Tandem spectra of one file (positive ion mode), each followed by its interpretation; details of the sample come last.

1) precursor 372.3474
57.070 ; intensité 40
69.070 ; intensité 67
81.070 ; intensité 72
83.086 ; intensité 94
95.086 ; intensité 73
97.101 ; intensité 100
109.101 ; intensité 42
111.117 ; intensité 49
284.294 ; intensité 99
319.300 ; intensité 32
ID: Ion formula C22H46NO3+; adduct and structure open. tR 4.6 min.
Peak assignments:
- 319.300 = C22H39O+ (loss of 2 H2O + NH3)
- 284.294 = C18H38NO+ (loss of C4H8O2)
- 111.117 = C8H15+
- 109.101 = C8H13+
- 97.101 = C7H13+
- 95.086 = C7H11+
- 83.086 = C6H11+
- 81.070 = C6H9+
- 69.070 = C5H9+
- 57.070 = C4H9+

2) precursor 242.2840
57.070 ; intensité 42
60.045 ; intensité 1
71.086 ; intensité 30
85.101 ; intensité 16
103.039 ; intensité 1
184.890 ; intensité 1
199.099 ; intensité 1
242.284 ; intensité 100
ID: Ion formula C16H36N+; adduct and structure open. Class: Organonitrogen compounds. tR 4.7 min.
Peak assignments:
- 242.284 = precursor
- 85.101 = C6H13+ (loss of C10H23N)
- 71.086 = C5H11+ (loss of C11H25N)
- 57.070 = C4H9+ (loss of C12H27N)

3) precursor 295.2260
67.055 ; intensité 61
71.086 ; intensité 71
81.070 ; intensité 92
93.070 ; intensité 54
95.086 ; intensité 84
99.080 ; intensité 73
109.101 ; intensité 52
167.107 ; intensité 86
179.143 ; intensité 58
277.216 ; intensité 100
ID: Likely formula C18H30O3 ([M+H]+, ion C18H31O3+). tR 4.5 min.
Peak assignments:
- 277.216 = C18H29O2+ (loss of H2O)
- 179.143 = C12H19O+ (loss of C6H12O2)
- 167.107 = C10H15O2+ (loss of C8H16O)
- 109.101 = C8H13+ (loss of C10H18O3)
- 99.080 = C6H11O+ (loss of C12H20O2)
- 95.086 = C7H11+
- 93.070 = C7H9+
- 81.070 = C6H9+
- 71.086 = C5H11+
- 67.055 = C5H7+

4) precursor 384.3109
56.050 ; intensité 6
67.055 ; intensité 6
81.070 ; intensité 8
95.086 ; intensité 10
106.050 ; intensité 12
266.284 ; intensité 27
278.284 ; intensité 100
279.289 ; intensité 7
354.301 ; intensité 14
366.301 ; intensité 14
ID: Ion formula probably C22H42NO4+. tR 4.6 min.
Peak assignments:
- 366.301 = C22H40NO3+ (loss of H2O)
- 354.301 = C21H40NO3+ (loss of CH2O)
- 278.284 = C19H36N+ (loss of C3H6O4)
- 266.284 = C18H36N+ (loss of C4H6O4)
- 106.050 = C3H8NO3+
- 95.086 = C7H11+
- 81.070 = C6H9+
- 67.055 = C5H7+
- 56.050 = C3H6N+

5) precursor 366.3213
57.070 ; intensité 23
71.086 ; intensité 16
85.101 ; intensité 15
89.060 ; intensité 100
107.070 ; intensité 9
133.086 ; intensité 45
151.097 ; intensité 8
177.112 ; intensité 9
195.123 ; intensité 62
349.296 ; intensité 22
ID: Likely formula C19H40O5 ([M+NH4]+, ion C19H44NO5+). Class: Organooxygen compounds. tR 4.7 min.
Structure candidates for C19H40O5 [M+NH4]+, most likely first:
- 2-[2-[2-(2-undecoxyethoxy)ethoxy]ethoxy]ethanol, CCCCCCCCCCCOCCOCCOCCOCCO: 0.50
- 2-[2-[2-[2-(9-methyldecoxy)ethoxy]ethoxy]ethoxy]ethanol, CC(C)CCCCCCCCOCCOCCOCCOCCO: 0.04
- none of these: 0.46
Peak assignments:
- 349.296 = C19H41O5+ (loss of NH3)
- 195.123 = C8H19O5+ (loss of C11H25N)
- 151.097 = C6H15O4+
- 107.070 = C4H11O3+
- 85.101 = C6H13+
- 71.086 = C5H11+
- 57.070 = C4H9+

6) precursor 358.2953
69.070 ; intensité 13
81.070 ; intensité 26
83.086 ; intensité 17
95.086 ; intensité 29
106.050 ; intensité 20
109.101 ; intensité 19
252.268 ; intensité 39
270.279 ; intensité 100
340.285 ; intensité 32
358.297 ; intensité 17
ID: Ion formula C20H40NO4+; adduct and structure open. tR 4.4 min.
Peak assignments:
- 358.297 = precursor
- 340.285 = C20H38NO3+ (loss of H2O)
- 270.279 = C17H36NO+ (loss of C3H4O3)
- 252.268 = C17H34N+ (loss of C3H6O4)
- 109.101 = C8H13+
- 106.050 = C3H8NO3+
- 95.086 = C7H11+
- 83.086 = C6H11+
- 81.070 = C6H9+
- 69.070 = C5H9+

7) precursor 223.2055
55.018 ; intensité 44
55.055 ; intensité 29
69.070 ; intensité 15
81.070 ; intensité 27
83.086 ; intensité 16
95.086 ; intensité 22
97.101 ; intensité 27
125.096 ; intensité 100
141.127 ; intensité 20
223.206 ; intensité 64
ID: Ion formula C15H27O+; adduct and structure open. tR 4.2 min.
Peak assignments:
- 223.206 = precursor
- 141.127 = C9H17O+ (loss of C6H10)
- 125.096 = C8H13O+ (loss of C7H14)
- 97.101 = C7H13+ (loss of C8H14O)
- 95.086 = C7H11+ (loss of C8H16O)
- 83.086 = C6H11+ (loss of C9H16O)
- 81.070 = C6H9+ (loss of C9H18O)
- 69.070 = C5H9+ (loss of C10H18O)
- 55.055 = C4H7+ (loss of C11H20O)
- 55.018 = C3H3O+ (loss of C12H24)

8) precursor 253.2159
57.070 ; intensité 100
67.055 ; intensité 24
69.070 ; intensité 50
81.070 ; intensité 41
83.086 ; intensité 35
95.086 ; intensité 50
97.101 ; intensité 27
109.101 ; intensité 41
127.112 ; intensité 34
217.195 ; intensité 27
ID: Ion formula C16H29O2+; adduct and structure open. Class: Fatty Acyls. tR 4.5 min.
Peak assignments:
- 217.195 = C16H25+ (loss of 2 H2O)
- 127.112 = C8H15O+ (loss of C8H14O)
- 109.101 = C8H13+ (loss of C8H16O2)
- 97.101 = C7H13+ (loss of C9H16O2)
- 95.086 = C7H11+ (loss of C9H18O2)
- 83.086 = C6H11+ (loss of C10H18O2)
- 81.070 = C6H9+ (loss of C10H20O2)
- 69.070 = C5H9+ (loss of C11H20O2)
- 67.055 = C5H7+ (loss of C11H22O2)
- 57.070 = C4H9+ (loss of C12H20O2)

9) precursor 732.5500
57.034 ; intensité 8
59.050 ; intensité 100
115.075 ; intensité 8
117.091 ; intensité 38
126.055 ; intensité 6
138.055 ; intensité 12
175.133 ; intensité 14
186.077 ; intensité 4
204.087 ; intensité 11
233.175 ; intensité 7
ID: C36H74O13, seen as [M+NH4]+; assigned to PPG (12), CC(O)COC(C)COC(C)COC(C)COC(C)COC(C)COC(C)COC(C)COC(C)COC(C)COC(C)COC(C)CO. Class: Organooxygen compounds. tR 4.1 min.
Structure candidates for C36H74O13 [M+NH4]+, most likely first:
- PPG (12), CC(O)COC(C)COC(C)COC(C)COC(C)COC(C)COC(C)COC(C)COC(C)COC(C)COC(C)COC(C)CO: 0.93
- none of these: 0.07
Peak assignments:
- 233.175 = C12H25O4+
- 204.087 = C8H14NO5+
- 186.077 = C8H12NO4+
- 175.133 = C9H19O3+
- 117.091 = C6H13O2+
- 115.075 = C6H11O2+
- 59.050 = C3H7O+
- 57.034 = C3H5O+

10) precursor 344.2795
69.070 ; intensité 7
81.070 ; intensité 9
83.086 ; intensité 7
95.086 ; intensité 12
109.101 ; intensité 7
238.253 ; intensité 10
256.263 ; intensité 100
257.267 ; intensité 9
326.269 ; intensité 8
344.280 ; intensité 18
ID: Ion formula C19H38NO4+; adduct and structure open. tR 4.1 min.
Peak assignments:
- 344.280 = precursor
- 326.269 = C19H36NO3+ (loss of H2O)
- 256.263 = C16H34NO+ (loss of C3H4O3)
- 238.253 = C16H32N+ (loss of C3H6O4)
- 109.101 = C8H13+
- 95.086 = C7H11+
- 83.086 = C6H11+
- 81.070 = C6H9+
- 69.070 = C5H9+

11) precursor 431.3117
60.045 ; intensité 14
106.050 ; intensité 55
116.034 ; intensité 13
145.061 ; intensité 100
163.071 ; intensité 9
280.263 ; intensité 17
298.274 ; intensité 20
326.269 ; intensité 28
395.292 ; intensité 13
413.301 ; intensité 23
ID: Likely formula C22H42N2O6 ([M+H]+, ion C22H43N2O6+). Class: Carboxylic acids and derivatives. tR 4.4 min.
Structure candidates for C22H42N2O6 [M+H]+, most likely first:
- N-3-hydroxy-13-methyl-hexadecanoyl glycyl-serine, CC(C)CCCCCCCCCCCC(O)CC(=O)NCC(=O)NC(CO)C(=O)O: 0.30
- CCCCCCCCCCCCCCC(O)CC(=O)NCC(=O)NC(CO)C(=O)O (in silico): 0.03
- CCCC(C)CCCCCCCCCC(O)CC(=O)NCC(=O)NC(CO)C(=O)O: 0.03
- none of these: 0.64
Peak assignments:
- 413.301 = C22H41N2O5+ (loss of H2O)
- 395.292 = C22H39N2O4+ (loss of 2 H2O)
- 326.269 = C19H36NO3+ (loss of C3H7NO3)
- 298.274 = C18H36NO2+ (loss of C4H7NO4)
- 280.263 = C18H34NO+ (loss of C4H9NO5)
- 163.071 = C5H11N2O4+
- 145.061 = C5H9N2O3+
- 116.034 = C4H6NO3+
- 106.050 = C3H8NO3+
- 60.045 = C2H6NO+

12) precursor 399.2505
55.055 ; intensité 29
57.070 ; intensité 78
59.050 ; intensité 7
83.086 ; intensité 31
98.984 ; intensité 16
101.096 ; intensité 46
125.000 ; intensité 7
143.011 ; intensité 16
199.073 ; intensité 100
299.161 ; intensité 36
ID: C18H39O7P, seen as [M+H]+; assigned to Tri(butoxyethyl)phosphate, CCCCOCCOP(=O)(OCCOCCCC)OCCOCCCC. Class: Organic phosphoric acids and derivatives. tR 4.5 min.
Structure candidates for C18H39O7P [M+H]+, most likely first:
- Tri(butoxyethyl)phosphate, CCCCOCCOP(=O)(OCCOCCCC)OCCOCCCC: 0.97
- none of these: 0.03
Peak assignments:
- 299.161 = C12H28O6P+ (piece *OP(=O)(OCCOCCCC)OCCOCCCC)
- 199.073 = C6H16O5P+
- 143.011 = C2H8O5P+
- 125.000 = C2H6O4P+
- 101.096 = C6H13O+ (piece *CCOCCCC)
- 98.984 = H4O4P+
- 83.086 = C6H11+
- 59.050 = C3H7O+
- 57.070 = C4H9+ (piece *CCCC)
- 55.055 = C4H7+

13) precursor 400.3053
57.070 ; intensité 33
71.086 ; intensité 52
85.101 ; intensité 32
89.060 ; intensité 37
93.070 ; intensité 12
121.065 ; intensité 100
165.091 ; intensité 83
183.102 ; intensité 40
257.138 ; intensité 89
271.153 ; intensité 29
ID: Likely formula C22H38O5 ([M+NH4]+, ion C22H42NO5+). tR 4.5 min.
Peak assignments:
- 271.153 = C14H23O5+ (loss of C8H19N)
- 257.138 = C13H21O5+ (loss of C9H21N)
- 183.102 = C10H15O3+
- 165.091 = C10H13O2+
- 121.065 = C8H9O+
- 93.070 = C7H9+
- 85.101 = C6H13+
- 71.086 = C5H11+
- 57.070 = C4H9+

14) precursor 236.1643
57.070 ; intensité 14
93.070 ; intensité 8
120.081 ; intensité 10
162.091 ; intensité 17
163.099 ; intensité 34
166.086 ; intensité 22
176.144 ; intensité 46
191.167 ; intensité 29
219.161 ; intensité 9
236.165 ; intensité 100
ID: Ion formula C14H22NO2+; adduct and structure open. tR 4.5 min.
Peak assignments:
- 236.165 = precursor
- 219.161 = C14H21NO+•
- 191.167 = C13H21N+•
- 176.144 = C12H18N+ (loss of C2H4O2)
- 166.086 = C9H12NO2+ (loss of C5H10)
- 163.099 = C10H13NO+•
- 162.091 = C10H12NO+ (loss of C4H10O)
- 120.081 = C8H10N+ (loss of C6H12O2)
- 93.070 = C7H9+ (loss of C7H13NO2)
- 57.070 = C4H9+ (loss of C10H13NO2)

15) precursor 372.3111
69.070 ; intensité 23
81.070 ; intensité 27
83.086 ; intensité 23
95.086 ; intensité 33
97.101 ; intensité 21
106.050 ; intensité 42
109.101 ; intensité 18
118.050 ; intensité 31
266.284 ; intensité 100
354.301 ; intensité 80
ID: Ion formula C21H42NO4+; adduct and structure open. tR 4.6 min.
Peak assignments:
- 354.301 = C21H40NO3+ (loss of H2O)
- 266.284 = C18H36N+ (loss of C3H6O4)
- 118.050 = C4H8NO3+
- 109.101 = C8H13+
- 106.050 = C3H8NO3+
- 97.101 = C7H13+
- 95.086 = C7H11+
- 83.086 = C6H11+
- 81.070 = C6H9+
- 69.070 = C5H9+

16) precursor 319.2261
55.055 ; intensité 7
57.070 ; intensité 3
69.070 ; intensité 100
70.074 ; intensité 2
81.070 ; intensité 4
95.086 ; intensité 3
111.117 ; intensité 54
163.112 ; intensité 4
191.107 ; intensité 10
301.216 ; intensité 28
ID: Ion formula C20H31O3+; adduct and structure open. tR 4.6 min.
Peak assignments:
- 301.216 = C20H29O2+ (loss of H2O)
- 191.107 = C12H15O2+ (loss of C8H16O)
- 111.117 = C8H15+
- 69.070 = C5H9+
- 55.055 = C4H7+

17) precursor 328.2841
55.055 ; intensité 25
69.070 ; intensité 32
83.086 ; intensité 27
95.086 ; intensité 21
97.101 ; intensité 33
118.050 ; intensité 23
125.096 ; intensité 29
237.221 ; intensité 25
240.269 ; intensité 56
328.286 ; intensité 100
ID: Ion formula C19H38NO3+; adduct and structure open. tR 4.1 min.
Peak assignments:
- 328.286 = precursor
- 240.269 = C16H34N+ (loss of C3H4O3)
- 237.221 = C16H29O+ (loss of C3H9NO2)
- 125.096 = C8H13O+
- 118.050 = C4H8NO3+
- 97.101 = C7H13+
- 95.086 = C7H11+
- 83.086 = C6H11+
- 69.070 = C5H9+
- 55.055 = C4H7+

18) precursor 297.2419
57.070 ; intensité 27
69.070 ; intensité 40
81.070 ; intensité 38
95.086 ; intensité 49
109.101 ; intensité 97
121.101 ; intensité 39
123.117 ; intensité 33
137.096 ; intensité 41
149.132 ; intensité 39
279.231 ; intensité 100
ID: Ion formula C18H33O3+; adduct and structure open. tR 4.3 min.
Peak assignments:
- 279.231 = C18H31O2+ (loss of H2O)
- 149.132 = C11H17+ (loss of C7H16O3)
- 137.096 = C9H13O+ (loss of C9H20O2)
- 123.117 = C9H15+ (loss of C9H18O3)
- 121.101 = C9H13+ (loss of C9H20O3)
- 109.101 = C8H13+ (loss of C10H20O3)
- 95.086 = C7H11+
- 81.070 = C6H9+
- 69.070 = C5H9+
- 57.070 = C4H9+

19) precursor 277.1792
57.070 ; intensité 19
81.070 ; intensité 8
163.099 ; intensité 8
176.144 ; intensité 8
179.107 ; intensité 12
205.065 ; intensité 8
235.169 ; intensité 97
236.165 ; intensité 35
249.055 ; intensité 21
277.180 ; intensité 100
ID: Ion formula C17H25O3+; adduct and structure open. tR 4.5 min.
Structure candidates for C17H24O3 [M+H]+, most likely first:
- (2,6-ditert-butyl-4-formylphenyl) acetate, CC(=O)Oc1c(C(C)(C)C)cc(C=O)cc1C(C)(C)C: 0.37
- (3,6-ditert-butyl-2-formylphenyl) acetate, CC(=O)Oc1c(C(C)(C)C)ccc(C(C)(C)C)c1C=O: 0.05
- (2,4-ditert-butyl-6-formylphenyl) acetate, CC(=O)Oc1c(C=O)cc(C(C)(C)C)cc1C(C)(C)C: 0.04
- none of these: 0.54
Peak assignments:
- 277.180 = precursor
- 235.169 = C15H23O2+ (loss of C2H2O)
- 179.107 = C11H15O2+ (loss of C6H10O)
- 81.070 = C6H9+ (loss of C11H16O3)
- 57.070 = C4H9+

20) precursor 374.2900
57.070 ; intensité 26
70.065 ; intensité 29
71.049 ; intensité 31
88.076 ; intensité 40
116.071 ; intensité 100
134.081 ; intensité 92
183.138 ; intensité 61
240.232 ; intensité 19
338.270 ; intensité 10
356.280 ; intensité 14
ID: Likely formula C20H39NO5 ([M+H]+, ion C20H40NO5+). tR 4.0 min.
Structure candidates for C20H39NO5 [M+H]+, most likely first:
- CCCCCCCCCCCCC(O)CC(=O)NC(CCCO)C(=O)O (in silico): 0.13
- none of these: 0.87
Peak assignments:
- 356.280 = C20H38NO4+ (loss of H2O)
- 338.270 = C20H36NO3+ (loss of 2 H2O)
- 240.232 = C15H30NO+ (loss of C5H10O4)
- 183.138 = C11H19O2+ (loss of C9H21NO3)
- 134.081 = C5H12NO3+
- 116.071 = C5H10NO2+
- 88.076 = C4H10NO+
- 71.049 = C4H7O+
- 70.065 = C4H8N+
- 57.070 = C4H9+

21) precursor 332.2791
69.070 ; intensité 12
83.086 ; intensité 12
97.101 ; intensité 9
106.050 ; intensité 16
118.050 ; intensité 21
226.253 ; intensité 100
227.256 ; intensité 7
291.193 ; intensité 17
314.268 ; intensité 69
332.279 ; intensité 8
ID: Ion formula probably C18H38NO4+. tR 4.3 min.
Peak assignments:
- 332.279 = precursor
- 314.268 = C18H36NO3+ (loss of H2O)
- 226.253 = C15H32N+ (loss of C3H6O4)
- 118.050 = C4H8NO3+
- 106.050 = C3H8NO3+
- 97.101 = C7H13+
- 83.086 = C6H11+
- 69.070 = C5H9+

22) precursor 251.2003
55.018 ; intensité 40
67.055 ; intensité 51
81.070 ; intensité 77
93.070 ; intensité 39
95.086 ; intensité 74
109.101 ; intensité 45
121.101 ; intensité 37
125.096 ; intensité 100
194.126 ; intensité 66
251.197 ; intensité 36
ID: Ion formula C16H27O2+; adduct and structure open. tR 4.4 min.
Peak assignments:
- 125.096 = C8H13O+ (loss of C8H14O)
- 121.101 = C9H13+ (loss of C7H14O2)
- 109.101 = C8H13+ (loss of C8H14O2)
- 95.086 = C7H11+ (loss of C9H16O2)
- 93.070 = C7H9+ (loss of C9H18O2)
- 81.070 = C6H9+ (loss of C10H18O2)
- 67.055 = C5H7+ (loss of C11H20O2)
- 55.018 = C3H3O+ (loss of C13H24O)

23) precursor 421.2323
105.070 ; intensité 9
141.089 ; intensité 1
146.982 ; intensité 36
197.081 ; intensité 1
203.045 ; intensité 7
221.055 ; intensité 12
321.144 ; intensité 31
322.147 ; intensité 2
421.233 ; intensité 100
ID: Likely formula C18H39O7P ([M+Na]+, ion C18H39NaO7P+). tR 4.5 min.
Structure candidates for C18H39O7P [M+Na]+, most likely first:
- Tri(butoxyethyl)phosphate, CCCCOCCOP(=O)(OCCOCCCC)OCCOCCCC: 0.17
- none of these: 0.83
Peak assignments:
- 421.233 = precursor
- 321.144 = C12H27NaO6P+ (loss of C6H12O)
- 221.055 = C6H15NaO5P+
- 203.045 = C6H13NaO4P+
- 146.982 = C2H5NaO4P+
- 105.070 = C8H9+

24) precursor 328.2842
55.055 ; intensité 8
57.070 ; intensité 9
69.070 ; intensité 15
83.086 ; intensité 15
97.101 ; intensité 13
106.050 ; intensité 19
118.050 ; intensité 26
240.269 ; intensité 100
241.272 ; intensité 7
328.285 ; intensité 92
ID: Ion formula C19H38NO3+; adduct and structure open. tR 4.5 min.
Peak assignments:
- 328.285 = precursor
- 240.269 = C16H34N+ (loss of C3H4O3)
- 118.050 = C4H8NO3+
- 106.050 = C3H8NO3+
- 97.101 = C7H13+
- 83.086 = C6H11+
- 69.070 = C5H9+
- 57.070 = C4H9+
- 55.055 = C4H7+

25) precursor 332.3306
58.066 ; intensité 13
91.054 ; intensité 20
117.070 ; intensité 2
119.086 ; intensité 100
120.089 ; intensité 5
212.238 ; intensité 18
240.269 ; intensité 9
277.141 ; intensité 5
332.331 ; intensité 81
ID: Ion formula probably C23H42N+. tR 4.6 min.
Peak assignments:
- 332.331 = precursor
- 240.269 = C16H34N+ (loss of C7H8)
- 212.238 = C14H30N+ (loss of C9H12)
- 119.086 = C9H11+
- 91.054 = C7H7+
- 58.066 = C3H8N+

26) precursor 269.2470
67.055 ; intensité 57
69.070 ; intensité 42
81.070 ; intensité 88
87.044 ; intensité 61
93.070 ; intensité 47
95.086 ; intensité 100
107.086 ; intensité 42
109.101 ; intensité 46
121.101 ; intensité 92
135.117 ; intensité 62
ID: Ion formula C17H33O2+; adduct and structure open. tR 4.3 min.
Peak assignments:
- 135.117 = C10H15+ (loss of C7H18O2)
- 121.101 = C9H13+ (loss of C8H20O2)
- 109.101 = C8H13+ (loss of C9H20O2)
- 107.086 = C8H11+ (loss of C9H22O2)
- 95.086 = C7H11+ (loss of C10H22O2)
- 93.070 = C7H9+ (loss of C10H24O2)
- 87.044 = C4H7O2+ (loss of C13H26)
- 81.070 = C6H9+ (loss of C11H24O2)
- 69.070 = C5H9+
- 67.055 = C5H7+

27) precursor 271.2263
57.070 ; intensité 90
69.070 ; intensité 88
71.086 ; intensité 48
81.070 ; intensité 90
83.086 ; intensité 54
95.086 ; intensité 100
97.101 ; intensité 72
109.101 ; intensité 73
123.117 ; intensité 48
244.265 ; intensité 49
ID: Ion formula C16H31O3+; adduct and structure open. tR 4.5 min.
Structure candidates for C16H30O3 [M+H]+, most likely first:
- 9-Oxohexadecanoic acid, CCCCCCCC(=O)CCCCCCCC(=O)O: 0.21
- 10-keto palmitic acid, CCCCCCC(=O)CCCCCCCCC(=O)O: 0.05
- none of these: 0.74
Peak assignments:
- 123.117 = C9H15+ (loss of C7H16O3)
- 109.101 = C8H13+ (loss of C8H18O3)
- 97.101 = C7H13+ (loss of C9H18O3)
- 95.086 = C7H11+ (loss of C9H20O3)
- 83.086 = C6H11+ (loss of C10H20O3)
- 81.070 = C6H9+ (loss of C10H22O3)
- 71.086 = C5H11+
- 69.070 = C5H9+
- 57.070 = C4H9+

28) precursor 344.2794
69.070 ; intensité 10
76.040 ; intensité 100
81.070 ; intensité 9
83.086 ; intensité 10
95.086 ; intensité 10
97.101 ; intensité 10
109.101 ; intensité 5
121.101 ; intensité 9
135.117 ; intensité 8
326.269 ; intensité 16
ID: Ion formula C19H38NO4+; adduct and structure open. Class: Carboxylic acids and derivatives. tR 4.7 min.
Peak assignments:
- 326.269 = C19H36NO3+ (loss of H2O)
- 135.117 = C10H15+
- 121.101 = C9H13+
- 109.101 = C8H13+
- 97.101 = C7H13+
- 95.086 = C7H11+
- 83.086 = C6H11+
- 81.070 = C6H9+
- 76.040 = C2H6NO2+
- 69.070 = C5H9+

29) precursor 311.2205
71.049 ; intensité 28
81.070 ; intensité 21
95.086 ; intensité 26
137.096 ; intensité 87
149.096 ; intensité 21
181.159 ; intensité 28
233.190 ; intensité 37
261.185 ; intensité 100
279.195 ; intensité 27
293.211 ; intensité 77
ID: Likely formula C18H30O4 ([M+H]+, ion C18H31O4+). tR 4.4 min.
Peak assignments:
- 293.211 = C18H29O3+ (loss of H2O)
- 279.195 = C17H27O3+ (loss of CH4O)
- 261.185 = C17H25O2+ (loss of CH6O2)
- 233.190 = C16H25O+ (loss of C2H6O3)
- 181.159 = C12H21O+ (loss of C6H10O3)
- 149.096 = C10H13O+ (loss of C8H18O3)
- 137.096 = C9H13O+ (loss of C9H18O3)
- 95.086 = C7H11+
- 81.070 = C6H9+
- 71.049 = C4H7O+

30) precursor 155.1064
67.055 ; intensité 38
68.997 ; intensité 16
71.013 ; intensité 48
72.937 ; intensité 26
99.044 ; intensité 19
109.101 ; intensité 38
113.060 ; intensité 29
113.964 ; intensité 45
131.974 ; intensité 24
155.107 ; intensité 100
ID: Likely formula C9H14O2 ([M+H]+, ion C9H15O2+). tR 4.3 min.
Peak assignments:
- 155.107 = precursor
- 113.060 = C6H9O2+ (loss of C3H6)
- 109.101 = C8H13+ (loss of CH2O2)
- 99.044 = C5H7O2+ (loss of C4H8)
- 71.013 = C3H3O2+ (loss of C6H12)
- 68.997 = C3HO2+ (loss of C6H14)
- 67.055 = C5H7+ (loss of C4H8O2)

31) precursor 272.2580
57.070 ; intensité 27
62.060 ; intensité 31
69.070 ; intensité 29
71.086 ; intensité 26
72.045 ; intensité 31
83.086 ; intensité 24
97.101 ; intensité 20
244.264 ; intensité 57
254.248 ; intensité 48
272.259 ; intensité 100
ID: Fragments are those of a N-acylethanolamine. Mass fits NAE 14:0, C16H33NO2, as [M+H]+. Branching and the place of the chain on the backbone are not determined. tR 4.6 min.
Peak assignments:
- 272.259 = precursor
- 254.248 = C16H32NO+ (loss of H2O)
- 244.264 = C15H34NO+ (loss of CO)
- 97.101 = C7H13+ (loss of C9H21NO2)
- 83.086 = C6H11+ (loss of C10H23NO2)
- 72.045 = C3H6NO+
- 71.086 = C5H11+
- 69.070 = C5H9+
- 62.060 = C2H8NO+
- 57.070 = C4H9+

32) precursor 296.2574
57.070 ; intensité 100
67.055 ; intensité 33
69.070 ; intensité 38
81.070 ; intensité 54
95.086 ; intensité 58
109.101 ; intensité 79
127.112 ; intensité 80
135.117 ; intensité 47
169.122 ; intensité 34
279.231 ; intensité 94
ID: Ion formula C18H34NO2+; adduct and structure open. tR 4.3 min.
Peak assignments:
- 279.231 = C18H31O2+ (loss of NH3)
- 169.122 = C10H17O2+ (loss of C8H17N)
- 135.117 = C10H15+ (loss of C8H19NO2)
- 127.112 = C8H15O+ (loss of C10H19NO)
- 109.101 = C8H13+ (loss of C10H21NO2)
- 95.086 = C7H11+
- 81.070 = C6H9+
- 69.070 = C5H9+
- 67.055 = C5H7+
- 57.070 = C4H9+

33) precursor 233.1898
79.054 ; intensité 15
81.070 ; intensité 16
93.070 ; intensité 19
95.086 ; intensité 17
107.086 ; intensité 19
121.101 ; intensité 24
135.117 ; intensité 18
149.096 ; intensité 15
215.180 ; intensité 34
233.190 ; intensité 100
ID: Ion formula C16H25O+; adduct and structure open. tR 4.2 min.
Peak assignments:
- 233.190 = precursor
- 215.180 = C16H23+ (loss of H2O)
- 149.096 = C10H13O+ (loss of C6H12)
- 135.117 = C10H15+ (loss of C6H10O)
- 121.101 = C9H13+ (loss of C7H12O)
- 107.086 = C8H11+ (loss of C8H14O)
- 95.086 = C7H11+ (loss of C9H14O)
- 93.070 = C7H9+ (loss of C9H16O)
- 81.070 = C6H9+ (loss of C10H16O)
- 79.054 = C6H7+ (loss of C10H18O)

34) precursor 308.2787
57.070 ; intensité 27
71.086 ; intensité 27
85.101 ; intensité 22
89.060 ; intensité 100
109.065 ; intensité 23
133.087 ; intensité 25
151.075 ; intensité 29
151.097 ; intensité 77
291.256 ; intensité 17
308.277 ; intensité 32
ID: Likely formula C16H34O4 ([M+NH4]+, ion C16H38NO4+). Class: Organooxygen compounds. tR 4.4 min.
Structure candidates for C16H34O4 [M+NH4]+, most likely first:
- 2-[2-(2-decoxyethoxy)ethoxy]ethanol, CCCCCCCCCCOCCOCCOCCO: 0.49
- 2-[2-[2-(8-methylnonoxy)ethoxy]ethoxy]ethanol, CC(C)CCCCCCCOCCOCCOCCO: 0.14
- 2-[2-[2-(3-methylnonoxy)ethoxy]ethoxy]ethanol, CCCCCCC(C)CCOCCOCCOCCO: 0.06
- 2-[2-[2-(7-methylnonoxy)ethoxy]ethoxy]ethanol, CCC(C)CCCCCCOCCOCCOCCO: 0.04
- none of these: 0.27
Peak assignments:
- 308.277 = precursor
- 151.097 = C6H15O4+ (loss of C10H23N)
- 109.065 = C7H9O+ (loss of C9H29NO3)
- 85.101 = C6H13+
- 71.086 = C5H11+
- 57.070 = C4H9+

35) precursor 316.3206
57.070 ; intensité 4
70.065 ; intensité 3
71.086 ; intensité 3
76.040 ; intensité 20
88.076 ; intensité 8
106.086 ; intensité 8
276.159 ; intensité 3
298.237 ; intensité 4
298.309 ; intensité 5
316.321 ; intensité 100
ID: Ion formula probably C19H42NO2+. tR 4.2 min.
Structure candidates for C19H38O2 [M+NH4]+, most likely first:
- FA 19:0, CCCCCCCCCCCCCCCCCCC(=O)O: 0.30
- Methyl stearate, CCCCCCCCCCCCCCCCCC(=O)OC: 0.12
- none of these: 0.58
Peak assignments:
- 316.321 = precursor
- 106.086 = C4H12NO2+
- 88.076 = C4H10NO+
- 76.040 = C2H6NO2+
- 71.086 = C5H11+
- 70.065 = C4H8N+
- 57.070 = C4H9+

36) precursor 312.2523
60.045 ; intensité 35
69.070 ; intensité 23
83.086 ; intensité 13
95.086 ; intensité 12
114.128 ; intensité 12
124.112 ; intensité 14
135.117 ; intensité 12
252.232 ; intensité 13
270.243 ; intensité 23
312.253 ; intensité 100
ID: Ion formula C18H34NO3+; adduct and structure open. tR 4.5 min.
Peak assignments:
- 312.253 = precursor
- 270.243 = C16H32NO2+ (loss of C2H2O)
- 252.232 = C16H30NO+ (loss of C2H4O2)
- 135.117 = C10H15+ (loss of C8H19NO3)
- 124.112 = C8H14N+ (loss of C10H20O3)
- 114.128 = C7H16N+ (loss of C11H18O3)
- 95.086 = C7H11+
- 83.086 = C6H11+
- 69.070 = C5H9+
- 60.045 = C2H6NO+

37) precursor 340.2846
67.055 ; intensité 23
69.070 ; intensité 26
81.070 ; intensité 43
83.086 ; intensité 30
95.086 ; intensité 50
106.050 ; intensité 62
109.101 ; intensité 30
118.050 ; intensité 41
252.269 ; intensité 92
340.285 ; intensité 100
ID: Ion formula C20H38NO3+; adduct and structure open. tR 4.4 min.
Peak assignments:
- 340.285 = precursor
- 252.269 = C17H34N+ (loss of C3H4O3)
- 118.050 = C4H8NO3+
- 109.101 = C8H13+
- 106.050 = C3H8NO3+
- 95.086 = C7H11+
- 83.086 = C6H11+
- 81.070 = C6H9+
- 69.070 = C5H9+
- 67.055 = C5H7+

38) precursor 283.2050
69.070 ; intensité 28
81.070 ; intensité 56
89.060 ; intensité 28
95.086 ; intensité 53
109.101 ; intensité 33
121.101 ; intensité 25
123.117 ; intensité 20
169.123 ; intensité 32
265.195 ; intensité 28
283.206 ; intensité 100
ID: Ion formula probably C20H27O+. tR 4.4 min.
Peak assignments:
- 283.206 = precursor
- 265.195 = C20H25+ (loss of H2O)
- 123.117 = C9H15+ (loss of C11H12O)
- 121.101 = C9H13+ (loss of C11H14O)
- 109.101 = C8H13+ (loss of C12H14O)
- 95.086 = C7H11+ (loss of C13H16O)
- 81.070 = C6H9+
- 69.070 = C5H9+

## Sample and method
Source given for the study: environmental samples
Mass spectrometer: Q Exactive
Preparation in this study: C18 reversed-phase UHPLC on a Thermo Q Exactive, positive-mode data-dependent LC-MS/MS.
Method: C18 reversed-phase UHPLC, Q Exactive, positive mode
Study: EMP 500 Metabolomics
